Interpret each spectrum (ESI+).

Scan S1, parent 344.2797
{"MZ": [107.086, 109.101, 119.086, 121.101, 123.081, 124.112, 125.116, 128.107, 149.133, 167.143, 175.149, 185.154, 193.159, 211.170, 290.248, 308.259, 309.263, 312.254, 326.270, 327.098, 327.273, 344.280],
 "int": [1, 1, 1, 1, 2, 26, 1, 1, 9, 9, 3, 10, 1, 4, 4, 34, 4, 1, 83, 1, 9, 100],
 "ann": ["", "", "", "", "", "C8H14N+", "", "", "C11H17+", "C11H19O+", "", "C11H21O2+", "", "C13H23O2+", "C19H32NO+", "C19H34NO2+", "", "", "C19H36NO3+", "", "", "C19H38NO4+ (precursor)"]}
Composition C19H38NO4+; not identified further. Confidence 1.00. Retention time: 3.1 min.

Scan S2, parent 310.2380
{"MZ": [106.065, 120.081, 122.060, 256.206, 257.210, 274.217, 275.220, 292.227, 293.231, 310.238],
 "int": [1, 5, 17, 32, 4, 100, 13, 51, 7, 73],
 "ann": ["", "C8H10N+", "C7H8NO+", "C18H26N+", "", "C18H28NO+", "", "C18H30NO2+", "", "C18H32NO3+ (precursor)"]}
Ion C18H32NO3+, likely [M+H]+ of C18H31NO3; structure open. Confidence 0.93. Retention time: 3.1 min.

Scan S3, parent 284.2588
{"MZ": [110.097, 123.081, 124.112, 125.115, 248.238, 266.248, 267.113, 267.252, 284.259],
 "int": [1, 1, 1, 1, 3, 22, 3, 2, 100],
 "ann": ["", "", "", "", "C17H30N+", "C17H32NO+", "", "", "C17H34NO2+ (precursor)"]}
Ion C17H34NO2+, likely [M+H]+ of C17H33NO2; structure open. Confidence 0.89. Retention time: 3.2 min.

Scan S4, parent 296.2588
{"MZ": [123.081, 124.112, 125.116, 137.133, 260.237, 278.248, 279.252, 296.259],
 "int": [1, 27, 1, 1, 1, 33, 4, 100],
 "ann": ["", "C8H14N+", "", "", "", "C18H32NO+", "", "C18H34NO2+ (precursor)"]}
Ion C18H34NO2+, likely [M+H]+ of C18H33NO2; structure open. Confidence 0.74. Retention time: 3.2 min.

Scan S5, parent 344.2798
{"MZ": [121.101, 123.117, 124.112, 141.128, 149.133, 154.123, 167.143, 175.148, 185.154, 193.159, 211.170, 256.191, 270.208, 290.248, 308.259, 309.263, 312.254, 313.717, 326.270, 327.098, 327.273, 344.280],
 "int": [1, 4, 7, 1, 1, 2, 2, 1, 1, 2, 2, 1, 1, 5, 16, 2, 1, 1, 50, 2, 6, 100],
 "ann": ["", "C9H15+", "C8H14N+", "", "", "C9H16NO+", "", "", "", "", "C13H23O2+", "", "", "C19H32NO+", "C19H34NO2+", "", "", "", "C19H36NO3+", "", "", "C19H38NO4+ (precursor)"]}
Composition C19H38NO4+; not identified further. Confidence 1.00. Retention time: 3.2 min.

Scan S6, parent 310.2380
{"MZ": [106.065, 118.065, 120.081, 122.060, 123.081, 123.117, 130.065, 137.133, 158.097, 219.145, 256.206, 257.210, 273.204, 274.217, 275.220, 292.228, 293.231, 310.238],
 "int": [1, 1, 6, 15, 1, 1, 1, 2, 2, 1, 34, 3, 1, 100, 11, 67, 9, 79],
 "ann": ["", "", "C8H10N+", "C7H8NO+", "", "", "", "", "", "", "C18H26N+", "", "", "C18H28NO+", "", "C18H30NO2+", "", "C18H32NO3+ (precursor)"]}
Ion C18H32NO3+, likely [M+H]+ of C18H31NO3; structure open. Confidence 0.93. Retention time: 3.3 min.

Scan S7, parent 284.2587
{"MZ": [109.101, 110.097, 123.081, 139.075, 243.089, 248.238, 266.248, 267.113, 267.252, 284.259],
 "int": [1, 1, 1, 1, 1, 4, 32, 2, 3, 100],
 "ann": ["", "", "", "", "", "C17H30N+", "C17H32NO+", "", "", "C17H34NO2+ (precursor)"]}
Ion C17H34NO2+, likely [M+H]+ of C17H33NO2; structure open. Confidence 0.71. Retention time: 3.3 min.

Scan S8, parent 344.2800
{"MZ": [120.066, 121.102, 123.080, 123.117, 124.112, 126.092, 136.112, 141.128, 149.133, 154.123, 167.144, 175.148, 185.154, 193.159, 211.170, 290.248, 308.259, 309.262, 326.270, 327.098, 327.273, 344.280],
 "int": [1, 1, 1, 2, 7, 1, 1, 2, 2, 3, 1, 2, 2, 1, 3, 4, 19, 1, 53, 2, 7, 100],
 "ann": ["", "", "", "", "C8H14N+", "", "", "C9H17O+", "C11H17+", "C9H16NO+", "", "", "C11H21O2+", "", "C13H23O2+", "C19H32NO+", "C19H34NO2+", "", "C19H36NO3+", "", "", "C19H38NO4+ (precursor)"]}
Composition C19H38NO4+; not identified further. Confidence 1.00. Retention time: 3.3 min.

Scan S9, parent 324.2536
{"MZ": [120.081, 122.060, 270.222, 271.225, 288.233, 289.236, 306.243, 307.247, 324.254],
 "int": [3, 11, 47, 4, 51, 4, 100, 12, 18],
 "ann": ["", "C7H8NO+", "C19H28N+", "", "C19H30NO+", "", "C19H32NO2+", "", "C19H34NO3+ (precursor)"]}
Ion C19H34NO3+, likely [M+H]+ of C19H33NO3; structure open. Confidence 0.94. Retention time: 3.3 min.

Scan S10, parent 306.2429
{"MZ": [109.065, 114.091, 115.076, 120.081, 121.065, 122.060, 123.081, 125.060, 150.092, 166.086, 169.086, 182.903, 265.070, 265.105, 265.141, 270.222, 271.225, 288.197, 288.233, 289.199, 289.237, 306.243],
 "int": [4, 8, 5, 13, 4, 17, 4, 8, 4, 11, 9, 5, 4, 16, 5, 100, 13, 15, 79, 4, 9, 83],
 "ann": ["C7H9O+", "C6H12NO+", "C6H11O2+", "C8H10N+", "", "C7H8NO+", "C8H11O+", "C7H9O2+", "C9H12NO+", "C9H12NO2+", "", "", "", "", "", "C19H28N+", "", "", "C19H30NO+", "", "", "C19H32NO2+ (precursor)"]}
Composition C19H32NO2+; not identified further. Confidence 1.00. Retention time: 3.3 min.

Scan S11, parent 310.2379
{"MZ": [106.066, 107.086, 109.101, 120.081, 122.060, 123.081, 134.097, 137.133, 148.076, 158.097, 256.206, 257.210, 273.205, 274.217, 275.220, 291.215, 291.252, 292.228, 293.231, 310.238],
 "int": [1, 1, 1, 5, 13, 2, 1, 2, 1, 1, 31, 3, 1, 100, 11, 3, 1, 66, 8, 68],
 "ann": ["", "", "", "C8H10N+", "C7H8NO+", "", "", "", "", "", "C18H26N+", "", "", "C18H28NO+", "", "", "", "C18H30NO2+", "", "C18H32NO3+ (precursor)"]}
Ion C18H32NO3+, likely [M+H]+ of C18H31NO3; structure open. Confidence 0.93. Retention time: 3.4 min.

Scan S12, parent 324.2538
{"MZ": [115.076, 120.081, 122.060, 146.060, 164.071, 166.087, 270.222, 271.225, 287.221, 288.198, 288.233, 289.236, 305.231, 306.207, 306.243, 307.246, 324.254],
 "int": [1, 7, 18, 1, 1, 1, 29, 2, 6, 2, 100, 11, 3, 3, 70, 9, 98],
 "ann": ["", "C8H10N+", "C7H8NO+", "", "", "", "C19H28N+", "", "", "", "C19H30NO+", "", "", "", "C19H32NO2+", "", "C19H34NO3+ (precursor)"]}
Ion C19H34NO3+, likely [M+H]+ of C19H33NO3; structure open. Confidence 0.94. Retention time: 3.4 min.

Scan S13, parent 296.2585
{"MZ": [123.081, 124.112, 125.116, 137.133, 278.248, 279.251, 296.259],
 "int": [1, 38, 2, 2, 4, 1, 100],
 "ann": ["", "C8H14N+", "", "C10H17+", "C18H32NO+", "", "C18H34NO2+ (precursor)"]}
Composition C18H34NO2+; not identified further. Confidence 1.00. Retention time: 3.4 min.

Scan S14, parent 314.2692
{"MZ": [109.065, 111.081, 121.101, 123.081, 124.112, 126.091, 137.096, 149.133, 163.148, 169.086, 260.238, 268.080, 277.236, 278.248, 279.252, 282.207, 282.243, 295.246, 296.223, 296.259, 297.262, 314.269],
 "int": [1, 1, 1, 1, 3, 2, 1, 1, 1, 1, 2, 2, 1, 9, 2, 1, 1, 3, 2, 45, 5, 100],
 "ann": ["", "", "", "", "C8H14N+", "", "", "", "", "", "", "", "", "C18H32NO+", "", "", "", "", "", "C18H34NO2+", "", "C18H36NO3+ (precursor)"]}
Ion C18H36NO3+, likely [M+H]+ of C18H35NO3; structure open. Confidence 0.86. Retention time: 3.5 min.

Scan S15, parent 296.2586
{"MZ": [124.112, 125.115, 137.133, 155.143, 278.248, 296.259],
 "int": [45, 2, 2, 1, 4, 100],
 "ann": ["C8H14N+", "", "C10H17+", "", "C18H32NO+", "C18H34NO2+ (precursor)"]}
Composition C18H34NO2+; not identified further. Confidence 1.00. Retention time: 3.5 min.

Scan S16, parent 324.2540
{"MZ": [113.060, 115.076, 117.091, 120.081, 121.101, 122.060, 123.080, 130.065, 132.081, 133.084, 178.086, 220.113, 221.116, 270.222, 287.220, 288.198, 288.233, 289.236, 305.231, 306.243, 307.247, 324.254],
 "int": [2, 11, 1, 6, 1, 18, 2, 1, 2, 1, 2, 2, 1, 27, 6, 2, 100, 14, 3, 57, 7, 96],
 "ann": ["", "C6H11O2+", "", "C8H10N+", "", "C7H8NO+", "", "", "", "", "", "", "", "C19H28N+", "", "", "C19H30NO+", "", "", "C19H32NO2+", "", "C19H34NO3+ (precursor)"]}
Ion C19H34NO3+, likely [M+H]+ of C19H33NO3; structure open. Confidence 0.93. Retention time: 3.5 min.

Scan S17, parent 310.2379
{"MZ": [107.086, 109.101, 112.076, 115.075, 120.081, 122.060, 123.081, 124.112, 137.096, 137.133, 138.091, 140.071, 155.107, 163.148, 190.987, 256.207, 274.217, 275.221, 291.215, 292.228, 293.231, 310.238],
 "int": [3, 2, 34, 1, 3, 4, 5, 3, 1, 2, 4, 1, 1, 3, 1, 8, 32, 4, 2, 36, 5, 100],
 "ann": ["C8H11+", "C8H13+", "C6H10NO+", "C6H11O2+", "C8H10N+", "C7H8NO+", "C8H11O+", "C8H14N+", "", "C10H17+", "C8H12NO+", "", "", "C12H19+", "", "C18H26N+", "C18H28NO+", "", "", "C18H30NO2+", "", "C18H32NO3+ (precursor)"]}
Composition C18H32NO3+; not identified further. Confidence 0.99. Retention time: 3.5 min.

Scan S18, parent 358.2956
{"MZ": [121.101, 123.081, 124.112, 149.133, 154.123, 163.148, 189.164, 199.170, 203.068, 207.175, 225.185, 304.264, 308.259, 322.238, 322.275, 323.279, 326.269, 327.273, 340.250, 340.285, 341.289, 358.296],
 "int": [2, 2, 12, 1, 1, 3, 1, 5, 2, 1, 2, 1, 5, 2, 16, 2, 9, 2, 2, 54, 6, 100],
 "ann": ["", "C8H11O+", "C8H14N+", "", "", "C12H19+", "", "C12H23O2+", "", "", "", "", "C19H34NO2+", "", "C20H36NO2+", "", "C19H36NO3+", "", "", "C20H38NO3+", "", "C20H40NO4+ (precursor)"]}
Composition C20H40NO4+; not identified further. Confidence 1.00. Retention time: 3.6 min.

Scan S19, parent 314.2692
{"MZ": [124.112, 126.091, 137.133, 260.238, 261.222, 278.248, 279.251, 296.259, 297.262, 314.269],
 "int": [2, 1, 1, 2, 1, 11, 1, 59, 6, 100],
 "ann": ["", "", "", "", "", "C18H32NO+", "", "C18H34NO2+", "", "C18H36NO3+ (precursor)"]}
Ion C18H36NO3+, likely [M+H]+ of C18H35NO3; structure open. Confidence 0.89. Retention time: 3.6 min.

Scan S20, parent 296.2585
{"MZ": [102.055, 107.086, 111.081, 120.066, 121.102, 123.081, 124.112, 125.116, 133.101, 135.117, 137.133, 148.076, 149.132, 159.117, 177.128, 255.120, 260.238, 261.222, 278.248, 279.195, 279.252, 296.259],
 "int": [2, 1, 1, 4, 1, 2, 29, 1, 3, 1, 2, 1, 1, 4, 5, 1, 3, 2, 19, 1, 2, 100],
 "ann": ["C4H8NO2+", "", "", "", "", "C8H11O+", "C8H14N+", "", "C10H13+", "C10H15+", "C10H17+", "", "C11H17+", "C12H15+", "", "", "C18H30N+", "C18H29O+", "C18H32NO+", "", "", "C18H34NO2+ (precursor)"]}
Composition C18H34NO2+; not identified further. Confidence 1.00. Retention time: 3.6 min.

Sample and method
Organism: Streptomyces sp.
Mass spectrometer: Q Exactive
This injection: extract: methanol; medium: ISP-2 agar; method: C18 reversed phase, positive mode DDA, Q Exactive; time: 14 days; material: culture extract
Data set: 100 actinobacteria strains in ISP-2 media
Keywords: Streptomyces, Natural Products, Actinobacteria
